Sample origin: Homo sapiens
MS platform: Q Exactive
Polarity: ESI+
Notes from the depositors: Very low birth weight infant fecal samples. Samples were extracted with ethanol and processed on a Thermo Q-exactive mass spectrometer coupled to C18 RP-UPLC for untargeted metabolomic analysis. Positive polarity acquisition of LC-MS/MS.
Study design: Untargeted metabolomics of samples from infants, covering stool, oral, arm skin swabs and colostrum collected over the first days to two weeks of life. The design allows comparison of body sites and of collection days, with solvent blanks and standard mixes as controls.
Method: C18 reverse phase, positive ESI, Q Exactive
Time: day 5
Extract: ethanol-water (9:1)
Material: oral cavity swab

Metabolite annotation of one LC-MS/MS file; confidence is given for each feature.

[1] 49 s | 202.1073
125.0598[999] "C7H9O2+ (C2H7NO2 lost)" | 185.0809[647] "C9H13O4+ (NH3 lost)" | 167.0704[412] "C9H11O3+ (H2O + NH3 lost)" | 139.0754[280] "C8H11O2+ (CH5NO2 lost)" | 111.0441[197] "C6H7O2+ (C3H9NO2 lost)" | 149.0598[160] "C9H9O2+ (2 H2O + NH3 lost)" | 101.0597[156] "C5H9O2+" | 121.0648[151] "C8H9O+ (CH7NO3 lost)" | 184.1333[147] | 86.0602[139]
109.0648[129] "C7H9O+ (C2H7NO3 lost)" | 129.0546[126] "C6H9O3+ (C3H7NO lost)" | 97.0648[120] "C6H9O+" | 83.0493[107] "C5H7O+" | 111.0804[101] "C7H11O+ (C2H5NO3 lost)" | 99.0441[95] "C5H7O2+" | 87.0441[94] "C4H7O2+" | 113.0961[85] "C7H13O+ (C2H3NO3 lost)"
Call: The ion is C9H16NO4+. Confidence 1.00.

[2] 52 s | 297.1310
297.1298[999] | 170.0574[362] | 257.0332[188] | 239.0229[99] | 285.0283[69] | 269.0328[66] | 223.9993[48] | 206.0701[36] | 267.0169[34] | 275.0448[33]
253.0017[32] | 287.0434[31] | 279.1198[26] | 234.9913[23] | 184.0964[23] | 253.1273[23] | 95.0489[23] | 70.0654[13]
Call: No confident match or formula.

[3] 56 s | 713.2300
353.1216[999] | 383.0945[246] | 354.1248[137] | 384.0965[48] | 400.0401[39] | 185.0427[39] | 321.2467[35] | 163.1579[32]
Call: Unassigned.

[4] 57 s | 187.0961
171.0653[999] "C8H11O4+ (CH4 lost)" | 141.0910[423] "C8H13O2+ (CH2O2 lost)" | 109.0648[417] "C7H9O+ (C2H6O3 lost)" | 81.0701[381] "C6H9+" | 123.0804[368] | 151.0754[285] "C9H11O2+ (2 H2O lost)" | 125.0597[281] "C7H9O2+ (C2H6O2 lost)" | 153.0546[270] "C8H9O3+ (CH6O lost)" | 95.0855[239] "C7H11+ (C2H4O4 lost)" | 97.0648[197] "C6H9O+ (C3H6O3 lost)"
169.0861[182] "C9H13O3+ (H2O lost)" | 135.0441[156] "C8H7O2+ (CH8O2 lost)" | 127.0753[134] "C7H11O2+ (C2H4O2 lost)" | 126.0632[134] | 99.0805[128] "C6H11O+ (C3H4O3 lost)" | 140.1436[127] | 126.0912[104] | 79.0544[95] "C6H7+"
Call: The ion is C9H15O4+. Confidence 1.00.

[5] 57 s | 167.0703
149.0599[999] "C9H9O2+ (H2O lost)" | 125.0598[946] "C7H9O2+ (C2H2O lost)" | 167.0704[468] "C9H11O3+ (precursor)" | 121.0648[328] "C8H9O+ (CH2O2 lost)" | 97.0649[271] "C6H9O+ (C3H2O2 lost)" | 84.9598[219] | 93.0699[208] "C7H9+ (C2H2O3 lost)" | 109.0648[205] "C7H9O+ (C2H2O2 lost)" | 111.0805[167] "C7H11O+ (C2O2 lost)" | 139.0754[155] "C8H11O2+ (CO lost)"
107.0855[151] | 97.0285[145] "C5H5O2+ (C4H6O lost)" | 123.0805[137] | 91.0543[124] "C7H7+ (C2H4O3 lost)" | 85.0649[122] "C5H9O+ (C4H2O2 lost)" | 79.0544[119] "C6H7+ (C3H4O3 lost)" | 81.0701[103] "C6H9+ (C3H2O3 lost)" | 95.0855[101] "C7H11+ (C2O3 lost)"
Call: The ion is C9H11O3+. Confidence 1.00.

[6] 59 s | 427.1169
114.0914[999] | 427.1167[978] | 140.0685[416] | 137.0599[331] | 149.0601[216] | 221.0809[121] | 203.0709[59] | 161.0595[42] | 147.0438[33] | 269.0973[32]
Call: No annotation.

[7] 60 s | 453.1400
139.0390[999] "C7H7O3+" | 123.0441[535] "C7H7O2+" | 85.0285[172] "C4H5O2+" | 165.0551[166] "C9H9O3+" | 147.0440[129] "C9H7O2+" | 291.0862[117] "C15H15O6+" | 140.0423[71] | 140.0682[70] | 97.0285[52] "C5H5O2+" | 127.0392[52] "C6H7O3+"
295.1154[46] | 145.0496[44] "C6H9O4+"
Call: C21H25O11+; most likely C21H24O11 as [M+H]+. No structure assigned. Confidence 0.97.
Ranked candidates for C21H24O11 [M+H]+: 0.50 Catechin 7-O-glucopyranoside, OCC1OC(Oc2cc(O)c3c(c2)OC(c2ccc(O)c(O)c2)C(O)C3)C(O)C(O)C1O | 0.17 Catechin-5-O-glucoside, OCC1OC(Oc2cc(O)cc3c2CC(O)C(c2ccc(O)c(O)c2)O3)C(O)C(O)C1O | 0.07 Catechin 4'-O-glucopyranoside, OCC1OC(Oc2ccc(C3Oc4cc(O)cc(O)c4CC3O)cc2O)C(O)C(O)C1O | 0.05 Catechin 3'-glucoside, OCC1OC(Oc2cc(C3Oc4cc(O)cc(O)c4CC3O)ccc2O)C(O)C(O)C1O | 0.21 not listed

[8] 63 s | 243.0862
155.0704[999] "C8H11O3+ (C3H4O3 lost)" | 181.0496[635] "C9H9O4+ (C2H6O2 lost)" | 140.0468[629] "C7H8O3+•" | 193.0496[261] "C10H9O4+ (CH6O2 lost)" | 207.0653[254] "C11H11O4+ (2 H2O lost)" | 165.0547[200] "C9H9O3+ (C2H6O3 lost)" | 225.0759[164] "C11H13O5+ (H2O lost)" | 137.0598[156] "C8H9O2+" | 123.0441[142] "C7H7O2+" | 195.0653[131] "C10H11O4+ (CH4O2 lost)"
243.0861[114] "C11H15O6+ (precursor)" | 180.0418[103] "C9H8O4+•" | 179.0703[102] "C10H11O3+ (CH2O2 + H2O lost)" | 156.0738[101] | 133.0284[98] "C8H5O2+" | 61.0289[88] "C2H5O2+" | 197.0808[83] "C10H13O4+ (CH2O2 lost)" | 182.0530[77]
Call: C11H15O6+; most likely C11H14O6 as [M+H]+. No structure assigned. Likely class: Organooxygen compounds. Confidence 0.99.
Ranked candidates for C11H14O6 [M+H]+: 0.48 2,3-dihydroxy-1-(4-hydroxy-3,5-dimethoxyphenyl)propan-1-one, COc1cc(C(=O)C(O)CO)cc(OC)c1O | 0.04 methyl 2-hydroxy-2-(4-hydroxy-3,5-dimethoxyphenyl)acetate, COC(=O)C(O)c1cc(OC)c(O)c(OC)c1 | 0.48 not listed

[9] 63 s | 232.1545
113.0597[999] "C6H9O2+" | 95.0492[903] "C6H7O+" | 99.0442[773] "C5H7O2+" | 197.0811[713] | 155.0703[645] "C8H11O3+ (C3H11NO lost)" | 109.0650[608] "C7H9O+" | 151.0755[599] "C9H11O2+ (C2H11NO2 lost)" | 87.0441[477] "C4H7O2+" | 137.0600[460] "C8H9O2+ (C3H13NO2 lost)" | 81.0700[440] "C6H9+"
127.0752[433] "C7H11O2+" | 179.0706[397] | 97.0648[368] "C6H9O+" | 215.0910[349] | 93.0699[324] "C7H9+" | 95.0854[319] "C7H11+" | 123.0802[299] | 117.0549[281] "C5H9O3+"
Call: The ion is C11H22NO4+. Confidence 0.98.

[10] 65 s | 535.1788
535.1790[999] "C24H32NaO12+ (precursor)" | 175.0366[318] "C8H8NaO3+" | 373.1239[122] "C18H22NaO7+" | 374.1292[18] | 439.8149[16] | 185.0424[15] "C6H10NaO5+" | 285.1659[15] "C13H26NaO5+" | 352.9394[13] | 140.0680[13] | 112.8538[10]
Call: The ion is C24H32NaO12+. Confidence 0.91.

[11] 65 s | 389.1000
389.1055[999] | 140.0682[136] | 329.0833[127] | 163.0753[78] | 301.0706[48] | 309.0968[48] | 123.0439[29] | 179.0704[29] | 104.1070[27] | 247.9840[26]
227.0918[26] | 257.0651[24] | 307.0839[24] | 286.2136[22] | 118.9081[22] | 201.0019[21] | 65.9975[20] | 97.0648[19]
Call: No annotation.

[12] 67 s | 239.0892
239.0894[999] "C10H16NaO5+ (precursor)" | 105.0336[845] "C7H5O+" | 163.0755[795] "C10H11O2+ (H5NaO3 lost)" | 179.0701[450] "C10H11O3+ (H5NaO2 lost)" | 221.0808[440] | 59.0496[379] "C3H7O+" | 139.0390[262] "C7H7O3+" | 175.0755[244] | 193.0856[244] | 89.0597[177] "C4H9O2+"
203.0705[174] | 95.0492[170] "C6H7O+" | 111.0806[163] "C7H11O+" | 99.0440[141] "C5H7O2+" | 151.0758[140] "C9H11O2+ (CH5NaO3 lost)" | 123.0805[129] | 111.0440[125] "C6H7O2+" | 109.0649[124] "C7H9O+"
Call: The ion is C10H16NaO5+. Another ion of the same compound would help confirm this. Confidence 0.97.

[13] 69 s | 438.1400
289.0703[999] "C15H13O6+" | 123.0441[844] "C7H7O2+" | 139.0390[343] "C7H7O3+" | 195.0627[250] | 265.1410[207] | 163.0388[177] "C9H7O3+" | 151.0390[173] "C8H7O3+" | 290.0742[157] | 187.0395[100] "C11H7O3+" | 267.1209[65]
177.0549[64] "C10H9O3+" | 159.0439[54] "C10H7O2+" | 127.0391[51] "C6H7O3+" | 271.0595[50] "C15H11O5+" | 124.0474[49] | 266.1447[47] | 205.0498[45] "C11H9O4+" | 243.0657[40] "C14H11O4+"
Call: C20H24NO10+; most likely C20H20O10 as [M+NH4]+. No structure assigned. Confidence 0.96.

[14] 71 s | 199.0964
181.0860[999] "C10H13O3+ (H2O lost)" | 95.0491[965] "C6H7O+" | 135.0805[413] | 153.0911[375] "C9H13O2+ (CH2O2 lost)" | 163.0755[324] "C10H11O2+ (2 H2O lost)" | 140.0469[287] "C7H8O3+•" | 99.0441[275] "C5H7O2+" | 139.0754[273] "C8H11O2+ (C2H4O2 lost)" | 93.0700[271] "C7H9+" | 121.0648[226] "C8H9O+ (C2H6O3 lost)"
111.0804[216] "C7H11O+ (C3H4O3 lost)" | 154.0854[152] | 97.0648[147] "C6H9O+" | 109.0648[143] "C7H9O+ (C3H6O3 lost)" | 155.0703[134] "C8H11O3+ (C2H4O lost)" | 123.0441[123] "C7H7O2+ (C3H8O2 lost)" | 107.0855[119] "C8H11+ (C2H4O4 lost)" | 182.0902[109]
Call: The ion is C10H15O4+. Confidence 1.00.

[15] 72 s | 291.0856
139.0389[999] "C7H7O3+" | 123.0440[526] "C7H7O2+" | 147.0440[181] "C9H7O2+" | 165.0546[165] "C9H9O3+" | 207.0651[83] "C11H11O4+ (C4H4O2 lost)" | 140.0422[74] | 161.0597[44] "C10H9O2+" | 124.0473[44] | 291.0859[40] "C15H15O6+ (precursor)" | 179.0702[30] "C10H11O3+"
Call: Putatively epicatechin (C15H14O6, [M+H]+): Oc1cc(O)c2c(c1)OC(c1ccc(O)c(O)c1)C(O)C2 The isomer 3`,4,4`,5,7-Pentahydroxyflavan (Oc1cc(O)c2c(c1)OC(c1ccc(O)c(O)c1)CC2O) fits about as well.

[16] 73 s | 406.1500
303.0857[999] "C16H15O6+" | 151.0391[631] "C8H7O3+" | 104.0706[328] "C4H10NO2+" | 195.0629[222] | 123.0442[181] "C7H7O2+" | 304.0887[158] | 139.0390[120] "C7H7O3+" | 147.0434[99] "C9H7O2+" | 165.0551[89] "C9H9O3+" | 193.0502[87] "C10H9O4+"
87.0441[87] "C4H7O2+" | 181.0495[83] "C9H9O4+" | 227.0920[62] "C11H15O5+" | 137.0595[62] "C8H9O2+" | 163.0389[59] "C9H7O3+" | 205.0832[54] | 152.0425[53] | 203.0702[50] "C12H11O3+"
Call: C20H24NO8+; most likely C20H23NO8 as [M+H]+. No structure assigned. Confidence 0.94.
Ranked candidates for C20H23NO8 [M+H]+: 0.20 O=C(O)CCCNCc1c(O)cc(O)c2c1OC(c1ccc(O)c(O)c1)C(O)C2 (in silico) | 0.80 not listed

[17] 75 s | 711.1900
139.0389[999] "C7H7O3+" | 127.0389[860] "C6H7O3+" | 247.0596[444] "C13H11O5+" | 123.0443[405] "C7H7O2+" | 163.0394[397] "C9H7O3+" | 291.0850[334] "C15H15O6+" | 259.0594[288] "C14H11O5+" | 271.0601[281] "C15H11O5+" | 409.0938[247] "C22H17O8+" | 289.0705[216] "C15H13O6+"
275.0551[197] "C14H11O6+" | 135.0442[120] "C8H7O2+" | 287.0535[112] "C15H11O6+" | 151.0388[107] "C8H7O3+" | 165.0546[98] "C9H9O3+" | 283.0582[83] | 301.0687[79] | 351.1041[67]
Call: C35H35O16+; most likely C35H34O16 as [M+H]+. No structure assigned. Confidence 0.95.
Ranked candidates for C35H34O16 [M+H]+: 0.16 Oc1cc(O)c2c(c1)OC(c1ccc(O)c(O)c1)C(OC1OCC(O)C(O)C1O)C2c1c(O)cc(O)c2c1OC(c1ccc(O)c(O)c1)C(O)C2 (in silico) | 0.06 Oc1cc(O)c2c(c1)OC(c1ccc(O)c(O)c1)C(O)C2c1c(OC2OCC(O)C(O)C2O)cc(O)c2c1OC(c1ccc(O)c(O)c1)C(O)C2 | 0.78 not listed

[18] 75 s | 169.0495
141.0546[999] "C7H9O3+ (CO lost)" | 169.0495[551] "C8H9O4+ (precursor)" | 109.0284[335] "C6H5O2+ (C2H4O2 lost)" | 123.0804[327] | 151.0754[214] | 126.0311[205] "C6H6O3+•" | 109.0648[179] | 95.0855[172] | 74.0602[143] | 111.0441[126] "C6H7O2+ (C2H2O2 lost)"
81.0700[123] "C6H9+ (C2O4 lost)" | 133.0647[90] | 105.0699[82] | 99.0804[79] | 142.0580[78] | 81.0336[68] "C5H5O+ (C3H4O3 lost)" | 125.0598[67] "C7H9O2+ (CO2 lost)" | 154.0258[64]
Call: C8H9O4+; most likely C8H8O4 as [M+H]+. No structure assigned. Confidence 0.96.
Ranked candidates for C8H8O4 [M+H]+: 0.18 2,6-Dimethoxyquinone, COC1=CC(=O)C=C(OC)C1=O | 0.14 2,5-Dimethoxy-1,4-benzoquinone, COC1=CC(=O)C(OC)=CC1=O | 0.05 4,5-dimethoxycyclohexa-3,5-diene-1,2-dione, COC1=CC(=O)C(=O)C=C1OC | 0.04 3,5-dimethoxycyclohexa-3,5-diene-1,2-dione, COC1=CC(=O)C(=O)C(OC)=C1 | 0.59 not listed

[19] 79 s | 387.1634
387.1623[999] "C16H28NaO9+ (precursor)" | 203.0528[187] "C6H12NaO6+" | 207.0992[123] "C10H16NaO3+" | 123.0442[24] "C7H7O2+" | 140.0683[22] | 139.0388[19] "C7H7O3+" | 369.1516[18] "C16H26NaO8+ (H2O lost)" | 225.1105[16] "C10H18NaO4+" | 297.1307[15] "C13H22NaO6+ (C3H6O3 lost)" | 163.0752[15] "C10H11O2+"
104.1068[13] | 327.1434[13] | 136.1080[12] | 208.1022[12] | 267.0521[12] | 105.0335[12] "C7H5O+"
Call: C16H28NaO9+; most likely C16H28O9 as [M+Na]+. No structure assigned. Confidence 0.95.

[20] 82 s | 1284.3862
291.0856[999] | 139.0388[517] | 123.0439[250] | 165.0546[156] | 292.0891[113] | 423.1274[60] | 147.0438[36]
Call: No annotation.

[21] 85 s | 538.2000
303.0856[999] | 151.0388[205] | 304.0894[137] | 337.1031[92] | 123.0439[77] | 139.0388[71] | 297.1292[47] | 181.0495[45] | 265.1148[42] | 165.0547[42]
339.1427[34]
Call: No annotation.

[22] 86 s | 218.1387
183.1015[999] "C10H15O3+ (H2O + NH3 lost)" | 99.0440[328] "C5H7O2+" | 165.0910[285] "C10H13O2+ (2 H2O + NH3 lost)" | 155.1066[143] "C9H15O2+ (CH5NO2 lost)" | 144.0808[125] | 184.1049[125] | 123.0803[82] | 127.0753[80] "C7H11O2+ (C3H9NO2 lost)" | 137.0960[79] "C9H13O+ (CH7NO3 lost)" | 141.0909[51] "C8H13O2+ (C2H7NO2 lost)"
125.0596[48] "C7H9O2+ (C3H11NO2 lost)" | 95.0855[35] | 166.0943[35] | 147.0804[32] | 119.0855[31]
Call: C10H20NO4+; most likely C10H16O4 as [M+NH4]+. No structure assigned. Confidence 0.99.
Ranked candidates for C10H16O4 [M+NH4]+: 0.18 6,9-dioxo-decanoic acid, CC(=O)CCC(=O)CCCCC(=O)O | 0.82 not listed

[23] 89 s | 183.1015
125.0596[999] "C7H9O2+ (C3H6O lost)" | 165.0910[832] "C10H13O2+ (H2O lost)" | 99.0440[738] "C5H7O2+ (C5H8O lost)" | 123.0803[653] | 137.0960[604] "C9H13O+ (CH2O2 lost)" | 183.1014[450] "C10H15O3+ (precursor)" | 97.0648[433] "C6H9O+ (C4H6O2 lost)" | 93.0698[406] "C7H9+ (C3H6O3 lost)" | 95.0855[398] "C7H11+ (C3H4O3 lost)" | 147.0803[263] "C10H11O+ (2 H2O lost)"
155.1065[256] "C9H15O2+ (CO lost)" | 119.0854[224] "C9H11+ (CH2O2 + H2O lost)" | 109.1011[167] "C8H13+ (C2H2O3 lost)" | 81.0700[166] "C6H9+" | 71.0494[151] "C4H7O+" | 127.0752[137] "C7H11O2+ (C3H4O lost)" | 95.0491[130] "C6H7O+ (C4H8O2 lost)" | 166.0946[111]
Call: The ion is C10H15O3+. Confidence 1.00.

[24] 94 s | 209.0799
149.0597[999] "C9H9O2+ (C2H4O2 lost)" | 121.0647[701] "C8H9O+ (C3H4O3 lost)" | 209.0797[609] "C11H13O4+ (precursor)" | 125.0597[606] "C7H9O2+ (C4H4O2 lost)" | 106.0413[495] "C7H6O+•" | 123.0804[494] | 149.0960[426] | 177.0547[399] "C10H9O3+ (CH4O lost)" | 194.0574[384] "C10H10O4+•" | 136.1120[322]
151.1117[313] | 93.0698[297] "C7H9+" | 109.0648[285] "C7H9O+" | 181.0860[275] "C10H13O3+ (CO lost)" | 107.0855[270] "C8H11+" | 178.0624[270] "C10H10O3+•" | 99.0440[264] "C5H7O2+" | 95.0491[263] "C6H7O+"
Call: The ion is C11H13O4+. Confidence 1.00.

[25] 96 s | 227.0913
167.0703[999] "C9H11O3+ (C2H4O2 lost)" | 178.0624[563] "C10H10O3+•" | 209.0808[390] "C11H13O4+ (H2O lost)" | 227.0895[315] "C11H15O5+ (precursor)" | 125.0597[266] "C7H9O2+" | 181.0859[233] "C10H13O3+ (CH2O2 lost)" | 166.0626[186] "C9H10O3+•" | 195.0651[174] "C10H11O4+ (CH4O lost)" | 139.0753[156] "C8H11O2+ (C3H4O3 lost)" | 109.1012[141] "C8H13+"
168.0736[114] | 109.0648[113] "C7H9O+" | 167.1065[93] | 123.0804[80] | 166.0498[77] | 151.0753[76] "C9H11O2+ (C2H4O3 lost)" | 107.0854[75] "C8H11+" | 179.0663[71]
Call: The ion is C11H15O5+. Confidence 1.00.

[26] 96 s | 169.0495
141.0546[999] "C7H9O3+ (CO lost)" | 123.0804[612] | 169.0496[534] "C8H9O4+ (precursor)" | 95.0855[513] | 109.0284[339] "C6H5O2+ (C2H4O2 lost)" | 81.0700[299] "C6H9+ (C2O4 lost)" | 141.0909[250] | 151.0754[220] | 126.0311[204] "C6H6O3+•" | 111.0440[170] "C6H7O2+ (C2H2O2 lost)"
79.0544[149] "C6H7+ (C2H2O4 lost)" | 99.0440[139] "C5H7O2+ (C3H2O2 lost)" | 105.0698[127] | 109.0648[108] | 125.0597[89] "C7H9O2+ (CO2 lost)" | 142.0580[88] | 67.0545[74] "C5H7+" | 81.0336[73] "C5H5O+ (C3H4O3 lost)"
Call: C8H9O4+; most likely C8H8O4 as [M+H]+. No structure assigned. Confidence 0.96.
Ranked candidates for C8H8O4 [M+H]+: 0.18 2,6-Dimethoxyquinone, COC1=CC(=O)C=C(OC)C1=O | 0.14 2,5-Dimethoxy-1,4-benzoquinone, COC1=CC(=O)C(OC)=CC1=O | 0.05 4,5-dimethoxycyclohexa-3,5-diene-1,2-dione, COC1=CC(=O)C(=O)C=C1OC | 0.04 3,5-dimethoxycyclohexa-3,5-diene-1,2-dione, COC1=CC(=O)C(=O)C(OC)=C1 | 0.59 not listed

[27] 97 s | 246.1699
95.0491[999] "C6H7O+" | 153.0910[815] "C9H13O2+ (C3H11NO2 lost)" | 187.1328[585] "C10H19O3+ (C2H5NO lost)" | 99.0440[452] "C5H7O2+" | 211.1328[308] "C12H19O3+ (H2O + NH3 lost)" | 211.0968[224] | 169.1224[179] "C10H17O2+ (C2H7NO2 lost)" | 151.0754[177] "C9H11O2+ (C3H13NO2 lost)" | 193.0860[167] | 167.1066[164] "C10H15O2+ (C2H9NO2 lost)"
151.1119[157] "C10H15O+ (C2H9NO3 lost)" | 109.0648[155] "C7H9O+" | 81.0700[155] "C6H9+" | 209.1172[154] | 101.0597[129] "C5H9O2+" | 123.0804[126] | 125.0597[107] "C7H9O2+" | 165.0912[104] "C10H13O2+ (C2H11NO2 lost)"
Call: C12H24NO4+; most likely C12H20O4 as [M+NH4]+. No structure assigned. Confidence 0.95.

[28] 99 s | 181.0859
181.0859[999] "C10H13O3+ (precursor)" | 135.0804[902] | 163.0753[767] "C10H11O2+ (H2O lost)" | 136.0755[762] | 95.0491[712] "C6H7O+ (C4H6O2 lost)" | 99.0440[638] "C5H7O2+ (C5H6O lost)" | 164.0699[560] | 93.0699[343] "C7H9+ (C3H4O3 lost)" | 121.0648[271] "C8H9O+ (C2H4O2 lost)" | 153.0910[240] "C9H13O2+ (CO lost)"
111.0804[216] "C7H11O+ (C3H2O2 lost)" | 107.0855[212] "C8H11+ (C2H2O3 lost)" | 139.0753[212] "C8H11O2+ (C2H2O lost)" | 123.0804[185] | 97.0648[160] "C6H9O+ (C4H4O2 lost)" | 117.0698[157] "C9H9+ (CH2O2 + H2O lost)" | 71.0494[140] "C4H7O+" | 121.1011[137]
Call: The ion is C10H13O3+. Confidence 1.00.

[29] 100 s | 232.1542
179.1066[999] "C11H15O2+ (2 H2O + NH3 lost)" | 151.0754[673] "C9H11O2+ (C2H11NO2 lost)" | 197.1168[555] "C11H17O3+ (H2O + NH3 lost)" | 133.1011[506] "C10H13+ (CH9NO4 lost)" | 137.0960[500] "C9H13O+ (C2H9NO3 lost)" | 99.0440[467] "C5H7O2+" | 119.0854[457] "C9H11+" | 173.0598[438] | 179.0706[420] | 123.0803[415]
151.1116[373] "C10H15O+ (CH7NO3 lost)" | 93.0698[330] "C7H9+" | 87.0441[326] "C4H7O2+" | 197.0805[322] | 97.1011[315] "C7H13+" | 161.0963[280] "C11H13O+ (H9NO3 lost)" | 173.0959[272] | 81.0700[258] "C6H9+"
Call: C11H22NO4+; most likely C11H18O4 as [M+NH4]+. No structure assigned. Confidence 0.98.
